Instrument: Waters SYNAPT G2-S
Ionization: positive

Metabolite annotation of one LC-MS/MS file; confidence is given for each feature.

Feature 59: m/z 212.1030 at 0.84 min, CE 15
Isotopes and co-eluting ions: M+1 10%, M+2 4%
(108.0431,0.030), (108.0474,0.027), (109.0508,0.117), (109.0743,0.036), (110.0583,0.039), (119.0603,0.033), (120.0443,0.021), (122.0456,0.022), (122.0598,0.024), (122.0994,0.026), (123.0913,0.034), (124.0631,0.029), (124.0862,0.066) = C6H10N3+ loss of C3H4O3, (125.0709,0.041) = C6H9N2O+ loss of C3H5NO2, (126.0539,0.020), (133.0753,0.028), (136.0375,0.023), (136.0615,0.022), (137.0723,0.061) = C7H9N2O+ loss of C2H5NO2, (138.0542,0.158) = C7H8NO2+ loss of C2H6N2O, (139.0017,0.079), (139.0563,0.028), (147.0538,0.031), (147.0588,0.037), (150.0425,0.223), (151.0461,0.027), (165.0657,1.000) = C8H9N2O2+ loss of CH5NO, (166.0609,0.022), (166.0674,0.143), (166.0724,0.059), (167.0827,0.028), (171.0762,0.025), (179.0790,0.024), (196.1331,0.059)
Which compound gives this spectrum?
Tentative composition C9H14N3O3+.

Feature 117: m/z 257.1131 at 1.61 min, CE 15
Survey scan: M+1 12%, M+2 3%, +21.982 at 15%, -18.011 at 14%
(104.0462,0.157), (108.0437,0.688) = C6H6NO+ loss of C5H11NO4, (108.0474,0.227), (109.0476,0.121), (110.0557,0.071), (111.0566,0.146) = C5H7N2O+ loss of C6H10O4, (114.0653,0.137), (118.9213,0.152), (120.0468,0.087), (121.0276,0.235) = C7H5O2+ loss of C4H12N2O3, (122.0829,0.152), (123.0456,0.081) = C7H7O2+ loss of C4H10N2O3, (125.0710,0.301) = C6H9N2O+ loss of C5H8O4, (127.9510,0.081), (128.0515,0.074), (145.0755,0.074) = C9H9N2+ loss of C2H8O5, (146.0263,0.081), (149.0237,0.722) = C8H5O3+ loss of C3H12N2O2, (149.0313,0.138), (149.0731,0.099), (154.0299,0.096), (154.9902,0.081), (164.9871,0.062), (165.9915,0.081), (166.9349,0.084), (171.8525,0.071), (173.8730,0.071), (174.0576,0.087), (181.0601,0.130) = C8H9N2O3+ loss of C3H8O2, (194.9211,0.065), (214.1063,0.143) = C10H16NO4+ loss of HNCO, (220.1447,0.093), (240.0865,1.000) = C11H14NO5+ loss of NH3, (241.0886,0.388), (243.0734,0.065), (257.1117,0.453) = C11H17N2O5+ precursor
What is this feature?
Tentative composition C11H17N2O5+.
Ranked candidates for C11H16N2O5 [M+H]+: 44% 1-(beta-Ribofuranosyl)-1,4-dihydronicotinamide, NC(=O)C1=CN(C2OC(CO)C(O)C2O)C=CC1; 5% NC(=O)C1=CN(C2OC(CO)C(O)C2O)CC=C1; 51% something else

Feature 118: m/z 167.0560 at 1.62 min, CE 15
(103.0547,0.053), (105.0386,0.020), (107.0870,0.021), (110.0346,0.210) = C4H4N3O+ loss of C2H3NO, (120.0832,0.024), (123.0641,0.020), (124.0508,1.000) = C5H6N3O+ loss of HNCO, (124.0885,0.036), (125.0533,0.020), (126.0471,0.043), (136.0175,0.036), (148.0356,0.020), (149.0415,0.061), (149.0478,0.106), (150.0291,0.439) = C6H4N3O2+ loss of NH3, (150.0361,0.058), (152.0373,0.021), (152.0624,0.048), (152.0750,0.040), (156.0675,0.024), (165.0398,0.024), (167.0562,0.317) = C6H7N4O2+ precursor
What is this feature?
Ion C6H7N4O2+, likely [M+H]+ of C6H6N4O2; structure open. Class: Imidazopyrimidines.
Ranked candidates for C6H6N4O2 [M+H]+: 47% 7-methylxanthine, Cn1cnc2nc(O)nc(O)c21; 7% 3-Methylxanthine, Cn1c(=O)[nH]c(=O)c2[nH]cnc21; 4% 9-Methylxanthine, Cn1cnc2c(=O)[nH]c(=O)[nH]c21; 42% something else

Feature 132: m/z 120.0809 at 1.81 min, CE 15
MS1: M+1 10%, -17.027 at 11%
(102.0466,0.099), (102.0737,0.022), (103.0552,1.000) = C8H7+ loss of NH3, (104.0565,0.062), (107.0707,0.024), (118.0646,0.145), (120.0811,0.909) = C8H10N+ precursor
Which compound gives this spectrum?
Composition C8H10N+; not identified further.

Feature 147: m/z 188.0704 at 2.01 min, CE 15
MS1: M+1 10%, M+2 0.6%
(101.0391,0.045) = C8H5+ loss of C3H5NO2, (115.0548,0.226), (116.0493,0.653) = C8H6N+ loss of C3H4O2, (117.0542,0.036), (117.0578,0.061), (117.0715,0.028), (118.0653,0.378) = C8H8N+ loss of C3H2O2, (119.0683,0.042), (127.0548,0.046), (128.0497,0.033) = C9H6N+ loss of C2H4O2, (142.0657,0.084), (143.0728,0.195), (144.0444,1.000) = C9H6NO+ loss of C2H4O, (144.0803,0.176) = C10H10N+ loss of CO2, (145.0471,0.090), (146.0596,0.119) = C9H8NO+ loss of C2H2O, (147.0667,0.057), (162.0546,0.280) = C9H8NO2+ loss of C2H2, (162.0915,0.025), (170.0622,0.023), (188.0687,0.021) = C11H10NO2+ precursor
Identity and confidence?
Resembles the [M+H]+ spectrum of Methyl indole-3-carboxylate (COC(=O)c1c[nH]c2ccccc12, m/z 176.0706); the precursor differs by +C. Likely C11H9NO2, observed as [M+H]+. The link is tentative.
